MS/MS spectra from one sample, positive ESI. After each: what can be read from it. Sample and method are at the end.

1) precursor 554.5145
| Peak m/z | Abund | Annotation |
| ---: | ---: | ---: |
| 79.057 | 5 |  |
| 81.073 | 6 |  |
| 82.068 | 33 |  |
| 95.087 | 7 | C7H11+ |
| 96.082 | 5 | C6H10N+ |
| 97.103 | 7 |  |
| 236.238 | 12 | C16H30N+ |
| 252.268 | 17 | C17H34N+ |
| 253.278 | 5 |  |
| 264.271 | 100 | C18H34N+ |
| 265.275 | 18 |  |
| 282.284 | 13 |  |
| 536.504 | 5 | C34H66NO3+ (loss of H2O) |
Annotation?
C34H68NO4+; most likely C34H67NO4 as [M+H]+. No structure assigned. Confidence 0.91. Observed at 5.8 min.

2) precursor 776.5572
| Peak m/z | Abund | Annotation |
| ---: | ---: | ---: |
| 79.057 | 4 |  |
| 81.073 | 10 |  |
| 83.088 | 5 |  |
| 86.099 | 32 |  |
| 91.057 | 4 |  |
| 93.072 | 7 |  |
| 95.087 | 4 | C7H11+ |
| 125.002 | 21 |  |
| 146.982 | 5 |  |
| 184.075 | 100 |  |
| 185.079 | 5 |  |
| 252.270 | 4 | C17H34N+ |
| 264.270 | 23 | C18H34N+ |
| 265.274 | 6 |  |
| 385.274 | 5 |  |
Best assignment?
Best ion formula, uncertain: C45H79NO7P+. Observed at 6.2 min.

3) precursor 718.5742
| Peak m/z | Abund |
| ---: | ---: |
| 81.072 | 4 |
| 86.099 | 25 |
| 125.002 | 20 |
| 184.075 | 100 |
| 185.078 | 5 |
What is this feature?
Lipid: PC O-32:1 (C40H80NO7P, [M+H]+). Observed at 5.8 min.

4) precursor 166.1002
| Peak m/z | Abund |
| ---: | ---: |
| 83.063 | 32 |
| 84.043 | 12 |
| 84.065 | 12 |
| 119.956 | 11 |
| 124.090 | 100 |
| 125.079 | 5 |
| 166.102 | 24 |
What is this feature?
No annotation. Observed at 6.3 min.

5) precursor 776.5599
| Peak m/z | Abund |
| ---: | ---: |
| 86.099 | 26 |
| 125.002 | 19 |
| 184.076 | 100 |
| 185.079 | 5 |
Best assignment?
Ion formula C45H79NO7P+; adduct and structure open. Likely class: Glycerophospholipids. Confidence 0.98. Observed at 5.9 min.

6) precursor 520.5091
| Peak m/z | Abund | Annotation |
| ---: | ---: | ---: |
| 79.057 | 21 |  |
| 81.060 | 10 |  |
| 81.073 | 8 |  |
| 82.068 | 37 |  |
| 88.081 | 5 |  |
| 93.075 | 7 |  |
| 94.077 | 9 |  |
| 95.075 | 11 |  |
| 208.218 | 9 |  |
| 209.142 | 5 |  |
| 209.217 | 8 |  |
| 236.239 | 8 | C16H30N+ |
| 252.271 | 7 | C17H34N+ |
| 262.878 | 5 |  |
| 264.272 | 100 | C18H34N+ |
| 265.274 | 27 |  |
| 270.314 | 7 | C18H40N+ |
| 282.289 | 8 |  |
What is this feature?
[M+H-H2O]+ of Cer 18:1;O2/16:0, C34H67NO3 (rule-based lipid annotation). Observed at 6.3 min.

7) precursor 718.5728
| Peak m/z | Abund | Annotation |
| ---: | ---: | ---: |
| 86.099 | 24 |  |
| 125.002 | 21 |  |
| 184.076 | 100 | C12H10NO+ |
| 185.078 | 5 |  |
Which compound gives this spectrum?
Lipid: PC O-32:1 (C40H80NO7P, [M+H]+). Observed at 5.8 min.

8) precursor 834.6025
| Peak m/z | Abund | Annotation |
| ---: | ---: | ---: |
| 86.099 | 22 |  |
| 125.002 | 17 |  |
| 184.076 | 100 | C12H10NO+ |
| 185.079 | 5 |  |
Which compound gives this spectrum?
Lipid: PC 40:6 (C48H84NO8P, [M+H]+). Observed at 5.9 min.

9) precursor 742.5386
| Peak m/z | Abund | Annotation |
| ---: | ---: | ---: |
| 79.057 | 14 |  |
| 81.072 | 48 |  |
| 83.089 | 15 |  |
| 86.100 | 19 |  |
| 93.073 | 16 |  |
| 95.088 | 38 |  |
| 97.104 | 6 |  |
| 109.103 | 10 | C8H13+ |
| 121.103 | 8 |  |
| 123.118 | 6 | C9H15+ |
| 125.002 | 12 |  |
| 135.118 | 8 | C10H15+ |
| 184.076 | 69 | C12H10NO+ |
| 306.280 | 12 | C20H36NO+ |
| 601.520 | 100 | C39H69O4+ |
| 602.523 | 35 |  |
| 603.527 | 9 |  |
| 742.539 | 12 | C41H77NO8P+ (precursor) |
Annotation?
Ion formula C41H77NO8P+; adduct and structure open. Likely class: Glycerophospholipids. Confidence 1.00. Observed at 5.7 min.

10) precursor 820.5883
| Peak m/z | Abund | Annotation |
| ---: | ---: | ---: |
| 86.099 | 20 |  |
| 125.002 | 17 |  |
| 184.076 | 100 | C12H10NO+ |
| 185.079 | 5 |  |
What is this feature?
Ion formula C47H83NO8P+; adduct and structure open. Confidence 0.99. Observed at 5.7 min.

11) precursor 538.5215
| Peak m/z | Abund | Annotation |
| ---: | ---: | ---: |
| 82.068 | 25 |  |
| 85.103 | 5 | C6H13+ |
| 96.084 | 11 |  |
| 105.049 | 4 |  |
| 252.272 | 15 |  |
| 264.270 | 100 | C18H34N+ |
| 265.274 | 18 |  |
| 282.283 | 9 |  |
| 520.510 | 5 | C34H66NO2+ (loss of H2O) |
Which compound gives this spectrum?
Lipid: Cer 18:1;O2/16:0 (C34H67NO3, [M+H]+). Observed at 6.2 min.

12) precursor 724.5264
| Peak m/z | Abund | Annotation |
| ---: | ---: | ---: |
| 79.054 | 18 | C6H7+ |
| 81.073 | 13 |  |
| 82.076 | 11 |  |
| 86.102 | 14 |  |
| 87.101 | 11 |  |
| 91.058 | 12 |  |
| 93.072 | 32 |  |
| 95.087 | 13 |  |
| 105.073 | 22 |  |
| 121.105 | 14 |  |
| 124.997 | 11 |  |
| 135.120 | 15 |  |
| 184.076 | 100 | C12H10NO+ |
| 266.284 | 15 | C18H36N+ |
| 279.274 | 14 |  |
| 337.272 | 12 |  |
| 361.278 | 25 |  |
| 364.263 | 21 |  |
Best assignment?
Ion formula C39H76NNaO7P+; adduct and structure open. Likely class: Glycerophospholipids. Another ion of the same compound would help confirm this. Confidence 0.98. Observed at 6.3 min.

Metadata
Organism or sample type: Mus musculus
Acquired on: maXis
Study design: Mice were infected with Leishmania major in the footpad, and infected and uninfected footpad tissue was collected to profile host metabolite changes in cutaneous leishmaniasis. Tissue was extracted with aqueous and organic solvents and analysed by untargeted LC-MS/MS.
Material: ear tissue
Project: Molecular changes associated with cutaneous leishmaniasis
